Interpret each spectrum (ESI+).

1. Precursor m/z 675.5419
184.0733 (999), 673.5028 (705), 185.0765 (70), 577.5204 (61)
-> Fragments are those of a sphingomyelin. Mass fits SM 32:1;O2, C37H75N2O6P, as [M+H]+. Sum composition; the individual chains are not resolved. RT 10.4 min.

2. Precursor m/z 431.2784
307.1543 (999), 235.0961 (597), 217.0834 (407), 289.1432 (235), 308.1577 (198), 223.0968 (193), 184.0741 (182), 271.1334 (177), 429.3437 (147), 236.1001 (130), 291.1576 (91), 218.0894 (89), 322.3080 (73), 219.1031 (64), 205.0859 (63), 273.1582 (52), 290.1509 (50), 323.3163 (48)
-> Likely formula C26H38O5 ([M+H]+, ion C26H39O5+). (p = 0.93). RT 8.0 min.
Ranked candidates for C26H38O5 [M+H]+: Lupulone C, CC(C)=CCC1(CC=C(C)C)C(=O)C(C(=O)CC(C)C)=C2OC(C(C)(C)O)CC2=C1O: 31% | CCC(C)C(=O)C1=C(O)C(CC=C(C)C)=C2OC(C(C)(C)O)CC2(CC=C(C)C)C1=O (in silico): 7% | CCC(C)C(=O)C1=C2OC(C(C)(C)O)CC2=C(O)C(CC=C(C)C)(CC=C(C)C)C1=O: 5% | other: 57%

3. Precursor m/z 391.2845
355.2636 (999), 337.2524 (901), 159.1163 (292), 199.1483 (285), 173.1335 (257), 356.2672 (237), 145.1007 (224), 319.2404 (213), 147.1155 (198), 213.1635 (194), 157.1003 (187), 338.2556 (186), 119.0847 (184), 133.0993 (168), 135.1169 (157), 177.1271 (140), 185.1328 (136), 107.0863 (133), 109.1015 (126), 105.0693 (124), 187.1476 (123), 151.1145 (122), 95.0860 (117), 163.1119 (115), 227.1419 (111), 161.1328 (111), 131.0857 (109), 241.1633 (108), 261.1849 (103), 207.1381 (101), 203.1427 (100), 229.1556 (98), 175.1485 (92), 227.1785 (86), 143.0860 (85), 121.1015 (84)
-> Likely formula C24H38O4 ([M+H]+, ion C24H39O4+). (p = 0.77). RT 6.1 min.
Ranked candidates for C24H38O4 [M+H]+: CC(CCC(=O)O)C1CCC2C3CC(=O)C4CC(O)CCC4(C)C3CCC12C: 9% | 3beta,7beta-Dihydroxychol-5-en-24-oic Acid, CC(CCC(=O)O)C1CCC2C3C(O)C=C4CC(O)CCC4(C)C3CCC12C: 5% | other: 86%

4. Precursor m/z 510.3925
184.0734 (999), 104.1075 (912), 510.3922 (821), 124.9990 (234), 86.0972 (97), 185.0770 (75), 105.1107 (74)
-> Fragment formulas: 184.0734 C5H15NO4P+, 124.9990 C2H6O4P+, 104.1075 C5H14NO+. C26H56NO6P, seen as [M+H]+: LPC O-18:0. Branching and the place of the chain on the backbone are not determined. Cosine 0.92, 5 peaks. RT 7.8 min.

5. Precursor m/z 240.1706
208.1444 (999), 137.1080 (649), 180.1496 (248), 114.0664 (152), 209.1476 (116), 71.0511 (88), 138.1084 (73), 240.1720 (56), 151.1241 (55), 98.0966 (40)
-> Assigned ions: 208.1444 C11H18N3O+, 137.1080 C8H13N2+. Likely formula C12H21N3O2 ([M+H]+, ion C12H22N3O2+). (p = 0.97). RT 3.9 min.

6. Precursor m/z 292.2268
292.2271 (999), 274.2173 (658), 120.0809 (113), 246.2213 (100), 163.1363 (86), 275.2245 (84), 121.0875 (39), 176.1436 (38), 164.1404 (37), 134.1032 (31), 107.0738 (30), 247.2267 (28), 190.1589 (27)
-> Fragment formulas: 274.2173 C18H28NO+, 120.0809 C8H10N+. Likely formula C18H29NO2 ([M+H]+, ion C18H30NO2+). (p = 0.99). RT 4.8 min.

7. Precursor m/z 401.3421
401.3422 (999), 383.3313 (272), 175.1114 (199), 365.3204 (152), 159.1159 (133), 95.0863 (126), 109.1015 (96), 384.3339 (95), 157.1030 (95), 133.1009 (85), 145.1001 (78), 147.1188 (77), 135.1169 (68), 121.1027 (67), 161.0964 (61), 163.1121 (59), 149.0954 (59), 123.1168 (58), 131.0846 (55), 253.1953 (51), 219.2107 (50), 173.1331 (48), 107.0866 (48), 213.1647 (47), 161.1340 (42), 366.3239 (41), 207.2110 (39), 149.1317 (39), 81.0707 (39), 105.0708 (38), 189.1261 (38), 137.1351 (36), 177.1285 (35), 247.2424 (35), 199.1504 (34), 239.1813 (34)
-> Fragment formulas: 383.3313 C27H43O+, 365.3204 C27H41+, 175.1114 C12H15O+. Likely formula C27H44O2 ([M+H]+, ion C27H45O2+). (p = 0.95). RT 9.4 min.
Ranked candidates for C27H44O2 [M+H]+: 7-Oxocholesterol, CC(C)CCCC(C)C1CCC2C3C(=O)C=C4CC(O)CCC4(C)C3CCC12C: 30% | CC(C)CCCC(C)C1CCC2C3C(C=O)=C4CC(O)CCC4(C)C3CCC12C: 5% | alfacalcidol, C=C1C(=CC=C2CCCC3(C)C2CCC3C(C)CCCC(C)C)CC(O)CC1O: 5% | other: 60%

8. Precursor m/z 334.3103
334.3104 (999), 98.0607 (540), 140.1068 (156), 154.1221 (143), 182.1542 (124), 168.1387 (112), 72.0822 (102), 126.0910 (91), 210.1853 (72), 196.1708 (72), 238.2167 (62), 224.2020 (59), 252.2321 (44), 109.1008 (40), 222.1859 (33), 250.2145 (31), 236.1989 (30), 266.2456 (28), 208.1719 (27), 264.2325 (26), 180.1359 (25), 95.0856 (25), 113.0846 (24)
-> The ion is C22H40NO+. (p = 1.00). RT 9.0 min.

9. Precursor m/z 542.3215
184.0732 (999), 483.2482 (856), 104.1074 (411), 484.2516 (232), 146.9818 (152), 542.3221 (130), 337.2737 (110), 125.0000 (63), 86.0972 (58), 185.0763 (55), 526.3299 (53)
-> The ion is C26H50NNaO7P+. (p = 0.97). RT 6.8 min.

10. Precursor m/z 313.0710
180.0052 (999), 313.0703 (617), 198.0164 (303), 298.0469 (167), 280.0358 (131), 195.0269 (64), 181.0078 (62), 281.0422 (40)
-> Likely formula C17H12O6 ([M+H]+, ion C17H13O6+). (p = 1.00). RT 5.3 min.
Ranked candidates for C17H12O6 [M+H]+: Betavulgarin, COc1c2c(cc3occ(-c4ccccc4O)c(=O)c13)OCO2: 49% | other: 51%

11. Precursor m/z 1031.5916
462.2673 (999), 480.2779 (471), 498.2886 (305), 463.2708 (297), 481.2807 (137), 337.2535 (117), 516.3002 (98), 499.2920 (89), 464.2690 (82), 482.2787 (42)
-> The ion is C52H91N2O14S2+. Likely class: Steroids and steroid derivatives. (p = 1.00). RT 4.9 min.

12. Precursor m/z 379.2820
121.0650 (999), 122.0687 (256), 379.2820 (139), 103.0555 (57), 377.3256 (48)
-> Lipid MG 18:1 (C21H40O4, [M+Na]+); chains and positions are not fixed. This ion alone may not settle the call. (p = 0.91). RT 8.6 min.

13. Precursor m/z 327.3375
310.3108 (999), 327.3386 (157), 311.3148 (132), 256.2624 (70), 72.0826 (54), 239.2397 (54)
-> C20H42N2O, seen as [M+H]+. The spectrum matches palmitoylputrescine, CCCCCCCCCCCCCCCC(=O)NCCCCN (MSI level 2). The spectrum does not place double bonds or branches. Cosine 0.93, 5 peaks. RT 7.0 min.

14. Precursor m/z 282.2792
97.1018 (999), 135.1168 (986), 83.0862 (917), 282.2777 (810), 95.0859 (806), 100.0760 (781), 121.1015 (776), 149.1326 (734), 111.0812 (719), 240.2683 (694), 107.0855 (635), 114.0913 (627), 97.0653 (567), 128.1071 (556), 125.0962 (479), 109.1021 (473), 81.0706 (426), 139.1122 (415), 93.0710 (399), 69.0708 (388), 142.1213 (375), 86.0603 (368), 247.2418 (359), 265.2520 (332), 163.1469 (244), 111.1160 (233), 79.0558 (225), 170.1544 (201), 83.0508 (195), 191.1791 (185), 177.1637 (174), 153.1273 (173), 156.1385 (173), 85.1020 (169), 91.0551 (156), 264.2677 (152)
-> Fragments: 135.1168 C10H15+, 97.1018 C7H13+, 83.0862 C6H11+. C18H35NO, [M+H]+: FA 18:1 amide or an isomer (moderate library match). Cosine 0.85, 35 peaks. RT 8.5 min.

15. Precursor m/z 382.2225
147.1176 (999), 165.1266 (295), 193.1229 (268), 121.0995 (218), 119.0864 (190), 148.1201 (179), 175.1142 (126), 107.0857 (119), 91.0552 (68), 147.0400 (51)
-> Fragments: 193.1229 C12H17O2+, 147.1176 C11H15+, 119.0864 C9H11+, 107.0857 C8H11+, 91.0552 C7H7+. The ion is C20H32NO6+. (p = 0.99). RT 4.4 min.

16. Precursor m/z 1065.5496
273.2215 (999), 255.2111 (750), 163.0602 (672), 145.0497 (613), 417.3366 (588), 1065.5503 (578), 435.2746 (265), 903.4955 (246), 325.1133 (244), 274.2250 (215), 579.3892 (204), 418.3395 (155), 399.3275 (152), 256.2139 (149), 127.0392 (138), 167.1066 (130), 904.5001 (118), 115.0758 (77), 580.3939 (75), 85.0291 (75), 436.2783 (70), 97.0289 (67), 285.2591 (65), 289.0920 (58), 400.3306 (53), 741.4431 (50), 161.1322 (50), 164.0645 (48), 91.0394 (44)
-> Main product ions: 273.2215 C19H29O+, 255.2111 C19H27+, 163.0602 C6H11O5+, 145.0497 C6H9O4+. The ion is C51H85O23+. Likely class: Steroids and steroid derivatives. (p = 1.00). RT 4.5 min.

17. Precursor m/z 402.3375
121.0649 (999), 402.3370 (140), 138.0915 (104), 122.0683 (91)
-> Likely formula C26H43NO2 ([M+H]+, ion C26H44NO2+). Likely class: Phenols. (p = 0.93). RT 8.7 min.

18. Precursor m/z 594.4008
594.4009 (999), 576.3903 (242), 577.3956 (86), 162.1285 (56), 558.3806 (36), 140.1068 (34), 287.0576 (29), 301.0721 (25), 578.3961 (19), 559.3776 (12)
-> Assigned ions: 576.3903 C33H54NO7+, 558.3806 C33H52NO6+, 162.1285 C11H16N+, 140.1068 C8H14NO+. Likely formula C33H55NO8 ([M+H]+, ion C33H56NO8+). (p = 0.91). RT 4.2 min.

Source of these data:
Source given for the study: food metagenome
Acquired on: maXis
Run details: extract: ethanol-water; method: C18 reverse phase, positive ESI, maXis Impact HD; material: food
Dataset: GFOP - Food - Plate1-26;28
MassIVE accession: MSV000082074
